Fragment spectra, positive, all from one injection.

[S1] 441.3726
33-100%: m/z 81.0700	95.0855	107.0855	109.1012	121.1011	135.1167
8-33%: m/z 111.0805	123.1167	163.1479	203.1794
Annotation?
Ion formula C30H49O2+; adduct and structure open. Likely class: Prenol lipids. (p = 1.00). RT 7.2 min.
Peak formulas, by exact mass: 81.0700: C6H9+; 95.0855: C7H11+; 107.0855: C8H11+; 109.1012: C8H13+; 111.0805: C7H11O+; 123.1167: C9H15+; 135.1167: C10H15+; 163.1479: C12H19+; 203.1794: C15H23+

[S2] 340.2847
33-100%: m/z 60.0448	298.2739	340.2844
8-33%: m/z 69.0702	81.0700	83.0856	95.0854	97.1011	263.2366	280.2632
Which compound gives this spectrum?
Ion C20H38NO3+, likely [M+H]+ of C20H37NO3; structure open. Likely class: Fatty Acyls. (p = 0.79). RT 7.2 min.
Peak formulas, by exact mass: 60.0448: C2H6NO+; 69.0702: C5H9+; 81.0700: C6H9+; 83.0856: C6H11+; 95.0854: C7H11+; 97.1011: C7H13+; 263.2366: C18H31O+ loss of C2H7NO2; 280.2632: C18H34NO+ loss of C2H4O2; 298.2739: C18H36NO2+ loss of C2H2O; 340.2844: C20H38NO3+ precursor

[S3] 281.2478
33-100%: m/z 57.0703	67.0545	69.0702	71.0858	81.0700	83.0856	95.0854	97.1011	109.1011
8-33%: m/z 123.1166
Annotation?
Ion formula C18H33O2+; adduct and structure open. Likely class: Fatty Acyls. (p = 1.00). RT 7.2 min.
Peak formulas, by exact mass: 57.0703: C4H9+; 67.0545: C5H7+; 69.0702: C5H9+; 71.0858: C5H11+; 81.0700: C6H9+; 83.0856: C6H11+; 95.0854: C7H11+; 97.1011: C7H13+; 109.1011: C8H13+; 123.1166: C9H15+

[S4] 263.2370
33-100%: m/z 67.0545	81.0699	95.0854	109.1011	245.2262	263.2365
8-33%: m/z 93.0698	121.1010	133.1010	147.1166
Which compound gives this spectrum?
Ion formula C18H31O+; adduct and structure open. Likely class: Fatty Acyls. (p = 1.00). RT 7.2 min.
Peak formulas, by exact mass: 67.0545: C5H7+; 81.0699: C6H9+; 93.0698: C7H9+; 95.0854: C7H11+; 109.1011: C8H13+; 147.1166: C11H15+; 245.2262: C18H29+ loss of H2O; 263.2365: C18H31O+ precursor

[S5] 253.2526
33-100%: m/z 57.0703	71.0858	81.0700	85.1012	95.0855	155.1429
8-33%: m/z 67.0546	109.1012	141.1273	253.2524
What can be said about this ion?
Ion formula C17H33O+; adduct and structure open. (p = 1.00). RT 7.3 min.
Peak formulas, by exact mass: 57.0703: C4H9+; 67.0546: C5H7+; 71.0858: C5H11+; 81.0700: C6H9+; 85.1012: C6H13+; 95.0855: C7H11+; 109.1012: C8H13+; 141.1273: C9H17O+; 155.1429: C10H19O+ loss of C7H14; 253.2524: C17H33O+ precursor

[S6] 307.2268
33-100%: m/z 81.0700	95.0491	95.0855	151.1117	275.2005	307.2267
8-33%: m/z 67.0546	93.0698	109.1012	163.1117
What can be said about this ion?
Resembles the [M+H-H2O]+ spectrum of FA 18:3;O2 (m/z 293.2111); the precursor differs by +CH2. Ion formula C19H31O3+. Reads as one more CH2 (methylated form or homolog). The link is tentative. RT 7.3 min.
Peak formulas, by exact mass: 67.0546: C5H7+; 81.0700: C6H9+; 93.0698: C7H9+; 95.0491: C6H7O+; 95.0855: C7H11+; 109.1012: C8H13+; 151.1117: C10H15O+; 163.1117: C11H15O+; 275.2005: C18H27O2+ loss of CH4O; 307.2267: C19H31O3+ precursor

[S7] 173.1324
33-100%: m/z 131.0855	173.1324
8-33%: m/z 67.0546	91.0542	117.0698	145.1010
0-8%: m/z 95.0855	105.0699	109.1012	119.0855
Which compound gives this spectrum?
Ion formula C13H17+; adduct and structure open. (p = 0.99). RT 7.3 min.
Peak formulas, by exact mass: 67.0546: C5H7+; 91.0542: C7H7+ loss of C6H10; 95.0855: C7H11+ loss of C6H6; 105.0699: C8H9+ loss of C5H8; 109.1012: C8H13+ loss of C5H4; 117.0698: C9H9+ loss of C4H8; 119.0855: C9H11+ loss of C4H6; 131.0855: C10H11+ loss of C3H6; 145.1010: C11H13+ loss of C2H4; 173.1324: C13H17+ precursor

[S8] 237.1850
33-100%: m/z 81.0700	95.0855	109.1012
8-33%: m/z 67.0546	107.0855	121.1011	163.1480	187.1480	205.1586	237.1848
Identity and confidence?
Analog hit: FA 18:3 methyl ester | [M+H]+ | delta -56.0626 | -C4H8. That gives C15H24O2 ([M+H]+). Reads as C4H8 fewer (shorter chain). The formula is firmer than the structure. RT 7.3 min.
Peak formulas, by exact mass: 67.0546: C5H7+; 81.0700: C6H9+; 95.0855: C7H11+; 107.0855: C8H11+; 109.1012: C8H13+; 163.1480: C12H19+ loss of C3H6O2; 187.1480: C14H19+ loss of CH6O2; 205.1586: C14H21O+ loss of CH4O; 237.1848: C15H25O2+ precursor

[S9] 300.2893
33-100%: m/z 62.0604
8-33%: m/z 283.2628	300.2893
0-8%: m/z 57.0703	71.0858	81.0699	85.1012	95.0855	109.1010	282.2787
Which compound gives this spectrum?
[M+H]+, C18H37NO2, CCCCCCCCCCCCCCCC(=O)NCCO, Palmitoylethanolamide [level 2] Shorthand NAE 16:0. Chain isomers are possible. RT 7.3 min.
Peak formulas, by exact mass: 57.0703: C4H9+; 62.0604: C2H8NO+; 71.0858: C5H11+; 81.0699: C6H9+; 85.1012: C6H13+; 95.0855: C7H11+; 109.1010: C8H13+; 282.2787: C18H36NO+ loss of H2O; 283.2628: C18H35O2+ loss of NH3; 300.2893: C18H38NO2+ precursor

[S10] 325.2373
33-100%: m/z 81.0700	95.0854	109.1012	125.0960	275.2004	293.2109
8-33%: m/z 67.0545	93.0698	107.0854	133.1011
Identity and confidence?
Level 3: related to FA 18:3;O, with +CH2O (+30.0106 Da). Formula C19H32O4, [M+H]+. Treat the relationship as a lead only. RT 7.4 min.
Peak formulas, by exact mass: 67.0545: C5H7+; 81.0700: C6H9+; 93.0698: C7H9+; 95.0854: C7H11+; 107.0854: C8H11+; 109.1012: C8H13+; 125.0960: C8H13O+

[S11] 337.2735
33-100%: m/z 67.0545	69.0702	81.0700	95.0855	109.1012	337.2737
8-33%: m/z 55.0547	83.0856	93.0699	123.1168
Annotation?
Ion formula C21H37O3+; adduct and structure open. (p = 1.00). RT 7.4 min.
Peak formulas, by exact mass: 55.0547: C4H7+; 67.0545: C5H7+; 69.0702: C5H9+; 81.0700: C6H9+; 83.0856: C6H11+; 93.0699: C7H9+; 95.0855: C7H11+; 109.1012: C8H13+; 123.1168: C9H15+; 337.2737: C21H37O3+ precursor

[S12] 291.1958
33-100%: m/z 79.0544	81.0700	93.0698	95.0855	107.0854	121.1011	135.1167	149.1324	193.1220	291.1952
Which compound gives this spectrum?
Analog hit: FA 18:4 | [M+H]+ | delta +13.9793 | +O -H2. So [M+H]+ of C18H26O3. Likely change: CH2 oxidized to a carbonyl. Treat the relationship as a lead only. RT 7.4 min.
Peak formulas, by exact mass: 79.0544: C6H7+; 81.0700: C6H9+; 93.0698: C7H9+; 95.0855: C7H11+; 107.0854: C8H11+; 135.1167: C10H15+; 149.1324: C11H17+; 291.1952: C18H27O3+ precursor

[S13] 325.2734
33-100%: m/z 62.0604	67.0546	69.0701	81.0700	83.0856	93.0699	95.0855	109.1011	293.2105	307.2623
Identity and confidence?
Ion formula C20H37O3+; adduct and structure open. (p = 0.91). RT 7.5 min.
Peak formulas, by exact mass: 67.0546: C5H7+; 69.0701: C5H9+; 81.0700: C6H9+; 83.0856: C6H11+; 93.0699: C7H9+; 95.0855: C7H11+; 109.1011: C8H13+; 307.2623: C20H35O2+ loss of H2O

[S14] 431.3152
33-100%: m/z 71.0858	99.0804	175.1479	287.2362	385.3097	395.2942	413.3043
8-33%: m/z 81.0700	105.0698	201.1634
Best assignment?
Ion formula probably C27H43O4+. (p = 0.87). RT 7.5 min.
Peak formulas, by exact mass: 71.0858: C5H11+; 81.0700: C6H9+; 99.0804: C6H11O+; 105.0698: C8H9+; 175.1479: C13H19+; 201.1634: C15H21+; 287.2362: C20H31O+; 385.3097: C26H41O2+ loss of CH2O2; 395.2942: C27H39O2+ loss of 2 H2O; 413.3043: C27H41O3+ loss of H2O

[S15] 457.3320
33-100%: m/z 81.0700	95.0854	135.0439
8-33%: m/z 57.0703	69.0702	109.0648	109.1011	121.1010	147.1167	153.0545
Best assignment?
Ion formula C29H45O4+; adduct and structure open. (p = 0.99). RT 7.6 min.
Peak formulas, by exact mass: 57.0703: C4H9+; 69.0702: C5H9+; 81.0700: C6H9+; 95.0854: C7H11+; 109.0648: C7H9O+; 109.1011: C8H13+; 135.0439: C8H7O2+; 147.1167: C11H15+; 153.0545: C8H9O3+

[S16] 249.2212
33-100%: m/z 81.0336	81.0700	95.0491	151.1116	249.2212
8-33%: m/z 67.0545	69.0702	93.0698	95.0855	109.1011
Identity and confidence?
Ion formula C17H29O+; adduct and structure open. (p = 0.98). RT 7.6 min.
Peak formulas, by exact mass: 67.0545: C5H7+; 69.0702: C5H9+; 81.0336: C5H5O+; 81.0700: C6H9+; 93.0698: C7H9+; 95.0491: C6H7O+; 95.0855: C7H11+; 109.1011: C8H13+; 151.1116: C10H15O+ loss of C7H14; 249.2212: C17H29O+ precursor

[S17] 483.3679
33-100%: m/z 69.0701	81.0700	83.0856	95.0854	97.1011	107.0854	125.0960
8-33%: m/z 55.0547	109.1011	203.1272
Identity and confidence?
Formula C28H50O6 ([M+H]+), rings plus double bonds: 4. No structure assigned. RT 7.7 min.
Peak formulas, by exact mass: 55.0547: C4H7+; 69.0701: C5H9+; 81.0700: C6H9+; 83.0856: C6H11+; 95.0854: C7H11+; 97.1011: C7H13+; 107.0854: C8H11+; 109.1011: C8H13+; 125.0960: C8H13O+; 203.1272: C10H19O4+

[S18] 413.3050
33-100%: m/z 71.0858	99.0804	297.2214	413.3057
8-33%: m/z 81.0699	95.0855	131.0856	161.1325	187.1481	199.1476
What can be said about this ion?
Ion formula C27H41O3+; adduct and structure open. (p = 0.96). RT 7.7 min.
Peak formulas, by exact mass: 71.0858: C5H11+; 81.0699: C6H9+; 95.0855: C7H11+; 99.0804: C6H11O+; 131.0856: C10H11+; 161.1325: C12H17+; 187.1481: C14H19+; 199.1476: C15H19+; 297.2214: C21H29O+; 413.3057: C27H41O3+ precursor

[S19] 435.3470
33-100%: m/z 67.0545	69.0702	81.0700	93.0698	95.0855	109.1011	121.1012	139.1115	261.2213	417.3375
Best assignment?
Ion formula C27H47O4+; adduct and structure open. (p = 0.97). RT 7.7 min.
Peak formulas, by exact mass: 67.0545: C5H7+; 69.0702: C5H9+; 81.0700: C6H9+; 93.0698: C7H9+; 95.0855: C7H11+; 109.1011: C8H13+; 139.1115: C9H15O+; 261.2213: C18H29O+; 417.3375: C27H45O3+ loss of H2O

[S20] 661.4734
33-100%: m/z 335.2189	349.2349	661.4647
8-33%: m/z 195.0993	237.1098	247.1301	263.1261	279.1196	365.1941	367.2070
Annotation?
No annotation. RT 7.8 min.

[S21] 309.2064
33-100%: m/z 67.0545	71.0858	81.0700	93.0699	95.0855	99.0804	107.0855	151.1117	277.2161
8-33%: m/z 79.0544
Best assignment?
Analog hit: FA 18:3;O | [M+H]+ | delta +13.9793 | +O -H2. So [M+H]+ of C18H28O4. Most simply CH2 oxidized to a carbonyl, position undetermined. RT 7.8 min.
Peak formulas, by exact mass: 67.0545: C5H7+; 71.0858: C5H11+; 79.0544: C6H7+; 81.0700: C6H9+; 93.0699: C7H9+; 95.0855: C7H11+; 99.0804: C6H11O+; 107.0855: C8H11+; 151.1117: C10H15O+

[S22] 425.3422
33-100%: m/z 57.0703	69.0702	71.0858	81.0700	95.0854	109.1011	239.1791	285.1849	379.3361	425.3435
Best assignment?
Ion formula C29H45O2+; adduct and structure open. Likely class: Steroids and steroid derivatives. (p = 1.00). RT 7.8 min.
Peak formulas, by exact mass: 57.0703: C4H9+; 69.0702: C5H9+; 71.0858: C5H11+; 81.0700: C6H9+; 95.0854: C7H11+; 109.1011: C8H13+; 239.1791: C18H23+; 285.1849: C19H25O2+; 379.3361: C28H43+ loss of CH2O2; 425.3435: C29H45O2+ precursor

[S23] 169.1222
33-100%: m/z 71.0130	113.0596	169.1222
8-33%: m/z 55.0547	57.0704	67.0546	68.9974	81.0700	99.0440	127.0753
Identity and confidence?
Ion formula C10H17O2+; adduct and structure open. (p = 1.00). RT 7.8 min.
Peak formulas, by exact mass: 55.0547: C4H7+; 57.0704: C4H9+; 67.0546: C5H7+; 68.9974: C3HO2+; 71.0130: C3H3O2+ loss of C7H14; 81.0700: C6H9+ loss of C4H8O2; 99.0440: C5H7O2+ loss of C5H10; 113.0596: C6H9O2+ loss of C4H8; 127.0753: C7H11O2+ loss of C3H6; 169.1222: C10H17O2+ precursor

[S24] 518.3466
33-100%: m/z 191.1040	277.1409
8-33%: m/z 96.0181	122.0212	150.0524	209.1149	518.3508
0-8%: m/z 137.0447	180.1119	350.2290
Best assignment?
Unassigned. RT 7.8 min.

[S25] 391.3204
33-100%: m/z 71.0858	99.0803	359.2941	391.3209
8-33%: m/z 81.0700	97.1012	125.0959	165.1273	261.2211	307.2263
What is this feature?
Ion formula probably C25H43O3+. (p = 0.69). RT 7.9 min.
Peak formulas, by exact mass: 71.0858: C5H11+; 81.0700: C6H9+; 97.1012: C7H13+; 99.0803: C6H11O+; 125.0959: C8H13O+; 165.1273: C11H17O+; 261.2211: C18H29O+; 307.2263: C19H31O3+ loss of C6H12; 359.2941: C24H39O2+ loss of CH4O; 391.3209: C25H43O3+ precursor

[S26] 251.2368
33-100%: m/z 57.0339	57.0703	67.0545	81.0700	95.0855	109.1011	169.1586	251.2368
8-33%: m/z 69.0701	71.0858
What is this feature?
Ion formula C17H31O+; adduct and structure open. Likely class: Organooxygen compounds. (p = 1.00). RT 7.9 min.
Peak formulas, by exact mass: 57.0339: C3H5O+; 57.0703: C4H9+; 67.0545: C5H7+; 69.0701: C5H9+; 71.0858: C5H11+; 81.0700: C6H9+; 95.0855: C7H11+; 109.1011: C8H13+; 169.1586: C11H21O+ loss of C6H10; 251.2368: C17H31O+ precursor

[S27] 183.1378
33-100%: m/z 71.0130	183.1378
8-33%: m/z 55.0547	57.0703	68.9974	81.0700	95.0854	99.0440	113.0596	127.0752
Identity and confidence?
Ion formula C11H19O2+; adduct and structure open. (p = 1.00). RT 7.9 min.
Peak formulas, by exact mass: 55.0547: C4H7+; 57.0703: C4H9+; 68.9974: C3HO2+; 71.0130: C3H3O2+; 81.0700: C6H9+; 95.0854: C7H11+ loss of C4H8O2; 99.0440: C5H7O2+ loss of C6H12; 113.0596: C6H9O2+ loss of C5H10; 127.0752: C7H11O2+ loss of C4H8; 183.1378: C11H19O2+ precursor

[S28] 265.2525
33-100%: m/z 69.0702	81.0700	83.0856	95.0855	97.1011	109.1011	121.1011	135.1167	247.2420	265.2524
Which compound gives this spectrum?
Ion formula C18H33O+; adduct and structure open. Likely class: Fatty Acyls. (p = 1.00). RT 7.9 min.
Peak formulas, by exact mass: 69.0702: C5H9+; 81.0700: C6H9+; 83.0856: C6H11+; 95.0855: C7H11+; 97.1011: C7H13+; 109.1011: C8H13+; 135.1167: C10H15+; 247.2420: C18H31+ loss of H2O; 265.2524: C18H33O+ precursor

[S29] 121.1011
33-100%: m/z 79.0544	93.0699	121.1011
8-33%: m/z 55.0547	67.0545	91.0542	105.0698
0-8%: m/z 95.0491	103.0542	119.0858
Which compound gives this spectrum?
Ion formula C9H13+; adduct and structure open. (p = 1.00). RT 7.9 min.
Peak formulas, by exact mass: 55.0547: C4H7+ loss of C5H6; 67.0545: C5H7+ loss of C4H6; 79.0544: C6H7+ loss of C3H6; 91.0542: C7H7+ loss of C2H6; 93.0699: C7H9+ loss of C2H4; 105.0698: C8H9+ loss of CH4

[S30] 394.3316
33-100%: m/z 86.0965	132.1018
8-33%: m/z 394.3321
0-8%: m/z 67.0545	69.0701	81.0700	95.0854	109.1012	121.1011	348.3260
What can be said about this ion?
[M+H]+ of FA 18:2 amide of leucine, C24H43NO3; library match, given at the level the spectrum supports. RT 7.9 min.
Peak formulas, by exact mass: 67.0545: C5H7+; 69.0701: C5H9+; 81.0700: C6H9+; 86.0965: C5H12N+; 95.0854: C7H11+; 109.1012: C8H13+; 132.1018: C6H14NO2+; 348.3260: C23H42NO+ loss of CH2O2; 394.3321: C24H44NO3+ precursor

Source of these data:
Source given for the study: environmental samples
Acquired on: Q Exactive
Method: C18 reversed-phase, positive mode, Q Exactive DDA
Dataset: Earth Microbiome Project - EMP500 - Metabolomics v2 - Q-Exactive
